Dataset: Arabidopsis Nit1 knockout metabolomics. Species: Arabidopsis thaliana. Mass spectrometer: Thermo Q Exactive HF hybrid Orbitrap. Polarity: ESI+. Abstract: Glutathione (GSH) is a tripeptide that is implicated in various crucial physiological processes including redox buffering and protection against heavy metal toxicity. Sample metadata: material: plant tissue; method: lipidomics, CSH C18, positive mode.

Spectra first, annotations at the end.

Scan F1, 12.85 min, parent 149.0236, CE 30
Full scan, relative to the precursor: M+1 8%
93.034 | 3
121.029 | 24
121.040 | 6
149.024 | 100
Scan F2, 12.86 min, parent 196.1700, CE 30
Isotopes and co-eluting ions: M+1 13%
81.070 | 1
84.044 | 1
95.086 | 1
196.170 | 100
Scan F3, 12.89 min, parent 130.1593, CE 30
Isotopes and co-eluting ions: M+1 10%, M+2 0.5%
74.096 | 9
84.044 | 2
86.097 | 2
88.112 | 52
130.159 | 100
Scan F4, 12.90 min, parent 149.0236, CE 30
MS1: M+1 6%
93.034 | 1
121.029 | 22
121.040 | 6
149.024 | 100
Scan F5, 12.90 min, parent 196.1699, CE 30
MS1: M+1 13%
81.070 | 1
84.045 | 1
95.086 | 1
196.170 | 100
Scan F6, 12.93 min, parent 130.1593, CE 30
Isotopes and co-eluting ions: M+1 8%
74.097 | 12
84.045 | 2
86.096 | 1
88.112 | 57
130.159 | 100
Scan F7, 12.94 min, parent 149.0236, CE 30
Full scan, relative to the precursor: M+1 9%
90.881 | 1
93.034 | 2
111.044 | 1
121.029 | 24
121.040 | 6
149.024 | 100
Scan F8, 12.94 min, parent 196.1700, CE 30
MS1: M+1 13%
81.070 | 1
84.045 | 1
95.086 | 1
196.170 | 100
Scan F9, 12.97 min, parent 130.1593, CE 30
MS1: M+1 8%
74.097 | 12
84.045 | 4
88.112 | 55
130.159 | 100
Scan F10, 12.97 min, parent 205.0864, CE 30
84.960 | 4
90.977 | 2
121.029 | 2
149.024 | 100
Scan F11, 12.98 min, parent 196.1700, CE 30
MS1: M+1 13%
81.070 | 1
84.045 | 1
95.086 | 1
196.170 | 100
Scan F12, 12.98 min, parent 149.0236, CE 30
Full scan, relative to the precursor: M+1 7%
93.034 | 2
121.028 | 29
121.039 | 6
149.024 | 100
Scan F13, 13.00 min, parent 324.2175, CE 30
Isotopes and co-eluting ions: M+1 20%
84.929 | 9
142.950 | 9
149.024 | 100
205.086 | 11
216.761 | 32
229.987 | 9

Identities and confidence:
F1 (149.0236): Composition C8H5O3+; not identified further.
Annotated peaks: 149.024: precursor; 121.029: C7H5O2+ loss of CO; 93.034: C6H5O+ loss of C2O2
F2 (196.1700): Composition C12H22NO+; not identified further.
Annotated peaks: 196.170: precursor; 95.086: C7H11+ loss of C5H11NO; 84.044: C4H6NO+ loss of C8H16; 81.070: C6H9+ loss of C6H13NO
F3 (130.1593): Composition C8H20N+; not identified further.
Annotated peaks: 130.159: precursor; 88.112: C5H14N+ loss of C3H6; 74.096: C4H12N+ loss of C4H8
F4 (149.0236): Composition C8H5O3+; not identified further.
Annotated peaks: 149.024: precursor; 121.029: C7H5O2+ loss of CO; 93.034: C6H5O+ loss of C2O2
F5 (196.1699): Composition C12H22NO+; not identified further.
Annotated peaks: 196.170: precursor; 95.086: C7H11+ loss of C5H11NO; 84.045: C4H6NO+ loss of C8H16; 81.070: C6H9+ loss of C6H13NO
F6 (130.1593): Composition C8H20N+; not identified further. Likely class: Organonitrogen compounds.
Annotated peaks: 130.159: precursor; 88.112: C5H14N+ loss of C3H6; 74.097: C4H12N+ loss of C4H8
F7 (149.0236): Composition C8H5O3+; not identified further.
Annotated peaks: 149.024: precursor; 121.029: C7H5O2+ loss of CO; 93.034: C6H5O+ loss of C2O2
F8 (196.1700): Composition C12H22NO+; not identified further.
Annotated peaks: 196.170: precursor; 95.086: C7H11+ loss of C5H11NO; 84.045: C4H6NO+ loss of C8H16; 81.070: C6H9+ loss of C6H13NO
F9 (130.1593): Composition C8H20N+; not identified further.
Annotated peaks: 130.159: precursor; 88.112: C5H14N+ loss of C3H6; 74.097: C4H12N+ loss of C4H8
F10 (205.0864): Composition C12H13O3+; not identified further.
Structure candidates for C12H14O4 [M+H-H2O]+, most likely first: Diethyl phthalate, CCOC(=O)c1ccccc1C(=O)OCC 30%; none of these 70%
Annotated peaks: 149.024: C8H5O3+ loss of C4H8
F11 (196.1700): Composition C12H22NO+; not identified further.
Annotated peaks: 196.170: precursor; 95.086: C7H11+ loss of C5H11NO; 84.045: C4H6NO+ loss of C8H16; 81.070: C6H9+ loss of C6H13NO
F12 (149.0236): Composition C8H5O3+; not identified further.
Annotated peaks: 149.024: precursor; 121.028: C7H5O2+ loss of CO; 93.034: C6H5O+ loss of C2O2
F13 (324.2175): Composition C18H30NO4+; not identified further.
Annotated peaks: 149.024: C8H5O3+ loss of C10H25NO
